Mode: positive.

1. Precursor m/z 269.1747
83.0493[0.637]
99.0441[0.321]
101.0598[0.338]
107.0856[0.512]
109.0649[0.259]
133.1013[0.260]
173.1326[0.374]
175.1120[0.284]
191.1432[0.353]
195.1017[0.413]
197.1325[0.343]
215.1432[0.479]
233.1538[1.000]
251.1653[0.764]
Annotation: Likely formula C15H24O4 ([M+H]+, ion C15H25O4+). RT 7.1 min.
Peak assignments: 251.1653 = C15H23O3+ loss of H2O; 233.1538 = C15H21O2+ loss of 2 H2O; 215.1432 = C15H19O+ loss of 3 H2O; 197.1325 = C15H17+ loss of H8O4; 195.1017 = C11H15O3+ loss of C4H10O; 191.1432 = C13H19O+ loss of C2H6O3; 175.1120 = C12H15O+ loss of C3H10O3; 173.1326 = C13H17+ loss of C2H8O4; 133.1013 = C10H13+; 109.0649 = C7H9O+; 107.0856 = C8H11+; 101.0598 = C5H9O2+; 99.0441 = C5H7O2+; 83.0493 = C5H7O+

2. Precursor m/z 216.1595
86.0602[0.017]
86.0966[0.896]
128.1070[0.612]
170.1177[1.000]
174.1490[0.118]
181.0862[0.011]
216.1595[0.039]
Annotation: C11H21NO3, seen as [M+H]+; assigned to Ethyl 3-(N-butylacetamido)propionate, CCCCN(CCC(=O)OCC)C(C)=O. Class: Carboxylic acids and derivatives. RT 7.0 min.
Chance of each structure for C11H21NO3 [M+H]+: Ethyl 3-(N-butylacetamido)propionate, CCCCN(CCC(=O)OCC)C(C)=O (0.96); none of these (0.04)
Peak assignments: 216.1595 = C11H22NO3+ (precursor); 174.1490 = C9H20NO2+ loss of C2H2O; 170.1177 = C9H16NO2+ loss of C2H6O; 128.1070 = C7H14NO+ loss of C4H8O2; 86.0966 = C5H12N+

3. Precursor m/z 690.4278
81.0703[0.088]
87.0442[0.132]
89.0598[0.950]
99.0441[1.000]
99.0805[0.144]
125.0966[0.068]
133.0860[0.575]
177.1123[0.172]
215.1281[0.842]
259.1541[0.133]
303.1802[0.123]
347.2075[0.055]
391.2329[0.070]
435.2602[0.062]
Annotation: Likely formula C31H60O15 ([M+NH4]+, ion C31H64NO15+). RT 7.0 min.
Chance of each structure for C31H60O15 [M+NH4]+: C#CCOCCOCCOCCOCCOCCOCCOCCOCCOCCOCCOCCOCCOCCOCCO (0.18); C=CC(=O)OCCOCCOCCOCCOCCOCCOCCOCCOCCOCCOCCOCCOCCOCC (0.06); none of these (0.76)
Peak assignments: 347.2075 = C17H31O7+; 303.1802 = C15H27O6+; 259.1541 = C13H23O5+; 215.1281 = C11H19O4+; 177.1123 = C8H17O4+; 133.0860 = C6H13O3+; 125.0966 = C8H13O+; 99.0805 = C6H11O+; 99.0441 = C5H7O2+; 89.0598 = C4H9O2+; 87.0442 = C4H7O2+; 81.0703 = C6H9+

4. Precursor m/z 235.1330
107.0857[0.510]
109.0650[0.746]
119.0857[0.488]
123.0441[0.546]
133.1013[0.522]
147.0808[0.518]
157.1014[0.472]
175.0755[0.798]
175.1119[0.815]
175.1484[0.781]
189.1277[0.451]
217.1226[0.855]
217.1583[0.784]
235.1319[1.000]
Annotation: Ion formula C14H19O3+; adduct and structure open. RT 7.0 min.
Peak assignments: 235.1319 = C14H19O3+ (precursor); 217.1226 = C14H17O2+ loss of H2O; 189.1277 = C13H17O+ loss of CH2O2; 175.1119 = C12H15O+ loss of C2H4O2; 175.0755 = C11H11O2+ loss of C3H8O; 157.1014 = C12H13+ loss of C2H6O3; 147.0808 = C10H11O+ loss of C4H8O2; 133.1013 = C10H13+; 123.0441 = C7H7O2+; 119.0857 = C9H11+; 109.0650 = C7H9O+; 107.0857 = C8H11+

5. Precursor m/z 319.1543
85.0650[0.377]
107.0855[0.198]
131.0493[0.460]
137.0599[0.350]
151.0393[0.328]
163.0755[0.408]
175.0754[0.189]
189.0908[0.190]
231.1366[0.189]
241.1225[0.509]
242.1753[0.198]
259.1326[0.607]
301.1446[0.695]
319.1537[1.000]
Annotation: Ion formula C18H23O5+; adduct and structure open. RT 7.0 min.
Peak assignments: 319.1537 = C18H23O5+ (precursor); 301.1446 = C18H21O4+ loss of H2O; 259.1326 = C16H19O3+ loss of C2H4O2; 241.1225 = C16H17O2+ loss of C2H6O3; 189.0908 = C12H13O2+; 175.0754 = C11H11O2+; 163.0755 = C10H11O2+; 151.0393 = C8H7O3+; 137.0599 = C8H9O2+; 131.0493 = C9H7O+; 107.0855 = C8H11+; 85.0650 = C5H9O+

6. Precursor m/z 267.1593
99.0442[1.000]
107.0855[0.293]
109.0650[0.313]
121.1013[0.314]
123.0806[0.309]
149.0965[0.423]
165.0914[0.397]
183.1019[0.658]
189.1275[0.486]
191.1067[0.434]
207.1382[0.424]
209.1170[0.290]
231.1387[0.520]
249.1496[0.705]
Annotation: Ion formula C15H23O4+; adduct and structure open. RT 6.9 min.
Peak assignments: 249.1496 = C15H21O3+ loss of H2O; 231.1387 = C15H19O2+ loss of 2 H2O; 209.1170 = C12H17O3+ loss of C3H6O; 207.1382 = C13H19O2+ loss of C2H4O2; 191.1067 = C12H15O2+ loss of C3H8O2; 189.1275 = C13H17O+ loss of C2H6O3; 183.1019 = C10H15O3+ loss of C5H8O; 165.0914 = C10H13O2+; 149.0965 = C10H13O+; 123.0806 = C8H11O+; 121.1013 = C9H13+; 109.0650 = C7H9O+; 107.0855 = C8H11+; 99.0442 = C5H7O2+

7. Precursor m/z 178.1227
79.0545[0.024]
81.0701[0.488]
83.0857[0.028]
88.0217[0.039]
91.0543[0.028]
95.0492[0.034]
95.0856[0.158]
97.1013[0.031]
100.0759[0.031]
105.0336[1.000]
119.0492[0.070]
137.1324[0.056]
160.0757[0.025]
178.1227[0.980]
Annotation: Ion formula C11H16NO+; adduct and structure open. RT 6.9 min.
Peak assignments: 178.1227 = C11H16NO+ (precursor); 119.0492 = C8H7O+ loss of C3H9N; 105.0336 = C7H5O+ loss of C4H11N; 95.0856 = C7H11+ loss of C4H5NO; 81.0701 = C6H9+ loss of C5H7NO

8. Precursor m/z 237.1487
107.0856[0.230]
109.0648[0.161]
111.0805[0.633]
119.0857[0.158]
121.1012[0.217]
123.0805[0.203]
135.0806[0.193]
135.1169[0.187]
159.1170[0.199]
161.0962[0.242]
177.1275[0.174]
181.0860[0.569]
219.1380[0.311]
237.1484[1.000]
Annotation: Likely formula C14H20O3 ([M+H]+, ion C14H21O3+). RT 6.9 min.
Peak assignments: 237.1484 = C14H21O3+ (precursor); 219.1380 = C14H19O2+ loss of H2O; 181.0860 = C10H13O3+ loss of C4H8; 177.1275 = C12H17O+ loss of C2H4O2; 161.0962 = C11H13O+ loss of C3H8O2; 159.1170 = C12H15+ loss of C2H6O3; 135.1169 = C10H15+; 135.0806 = C9H11O+; 123.0805 = C8H11O+; 121.1012 = C9H13+; 119.0857 = C9H11+; 111.0805 = C7H11O+; 109.0648 = C7H9O+; 107.0856 = C8H11+

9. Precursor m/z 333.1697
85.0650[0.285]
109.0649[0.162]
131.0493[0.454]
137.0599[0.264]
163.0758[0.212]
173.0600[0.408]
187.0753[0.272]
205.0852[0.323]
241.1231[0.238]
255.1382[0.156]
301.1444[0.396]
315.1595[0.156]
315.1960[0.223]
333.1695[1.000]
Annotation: Ion formula C19H25O5+; adduct and structure open. RT 7.1 min.
Peak assignments: 333.1695 = C19H25O5+ (precursor); 315.1595 = C19H23O4+ loss of H2O; 301.1444 = C18H21O4+ loss of CH4O; 255.1382 = C17H19O2+ loss of C2H6O3; 241.1231 = C16H17O2+ loss of C3H8O3; 205.0852 = C12H13O3+; 187.0753 = C12H11O2+; 173.0600 = C11H9O2+; 163.0758 = C10H11O2+; 137.0599 = C8H9O2+; 131.0493 = C9H7O+; 109.0649 = C7H9O+; 85.0650 = C5H9O+

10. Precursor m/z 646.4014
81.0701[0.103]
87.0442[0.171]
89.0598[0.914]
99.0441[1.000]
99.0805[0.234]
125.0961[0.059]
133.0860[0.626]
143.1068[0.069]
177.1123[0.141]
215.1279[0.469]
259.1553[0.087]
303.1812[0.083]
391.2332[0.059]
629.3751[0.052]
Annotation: Likely formula C29H56O14 ([M+NH4]+, ion C29H60NO14+). Class: Carboxylic acids and derivatives. RT 6.9 min.
Chance of each structure for C29H56O14 [M+NH4]+: C#CCOCCOCCOCCOCCOCCOCCOCCOCCOCCOCCOCCOCCOCCO (0.21); none of these (0.79)
Peak assignments: 629.3751 = C29H57O14+ loss of NH3; 303.1812 = C15H27O6+; 215.1279 = C11H19O4+; 177.1123 = C8H17O4+; 143.1068 = C8H15O2+; 133.0860 = C6H13O3+; 125.0961 = C8H13O+; 99.0805 = C6H11O+; 99.0441 = C5H7O2+; 89.0598 = C4H9O2+; 87.0442 = C4H7O2+; 81.0701 = C6H9+

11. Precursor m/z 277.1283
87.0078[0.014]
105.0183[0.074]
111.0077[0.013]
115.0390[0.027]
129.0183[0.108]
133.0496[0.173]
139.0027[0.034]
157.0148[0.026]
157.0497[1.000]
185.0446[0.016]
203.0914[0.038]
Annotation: Level 2: Triethyl citrate | C12H20O7 | [M+H]+ | CCOC(=O)CC(O)(CC(=O)OCC)C(=O)OCC. Class: Carboxylic acids and derivatives. RT 7.0 min.
Peak assignments: 203.0914 = C9H15O5+ loss of C3H6O2; 157.0497 = C7H9O4+; 133.0496 = C5H9O4+; 129.0183 = C5H5O4+; 115.0390 = C5H7O3+; 111.0077 = C5H3O3+; 105.0183 = C3H5O4+; 87.0078 = C3H3O3+

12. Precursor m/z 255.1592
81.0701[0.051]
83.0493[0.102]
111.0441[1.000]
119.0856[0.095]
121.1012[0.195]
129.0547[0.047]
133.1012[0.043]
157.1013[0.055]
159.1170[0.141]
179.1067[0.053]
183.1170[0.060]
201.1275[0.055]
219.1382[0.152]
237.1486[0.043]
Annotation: Ion formula C14H23O4+; adduct and structure open. RT 7.1 min.
Peak assignments: 237.1486 = C14H21O3+ loss of H2O; 219.1382 = C14H19O2+ loss of 2 H2O; 201.1275 = C14H17O+ loss of 3 H2O; 183.1170 = C14H15+ loss of H8O4; 179.1067 = C11H15O2+ loss of C3H8O2; 159.1170 = C12H15+ loss of C2H8O4; 157.1013 = C12H13+ loss of C2H10O4; 133.1012 = C10H13+; 129.0547 = C6H9O3+; 121.1012 = C9H13+; 119.0856 = C9H11+; 111.0441 = C6H7O2+; 83.0493 = C5H7O+; 81.0701 = C6H9+

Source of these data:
Source given for the study: environmental samples
MS platform: Q Exactive
Study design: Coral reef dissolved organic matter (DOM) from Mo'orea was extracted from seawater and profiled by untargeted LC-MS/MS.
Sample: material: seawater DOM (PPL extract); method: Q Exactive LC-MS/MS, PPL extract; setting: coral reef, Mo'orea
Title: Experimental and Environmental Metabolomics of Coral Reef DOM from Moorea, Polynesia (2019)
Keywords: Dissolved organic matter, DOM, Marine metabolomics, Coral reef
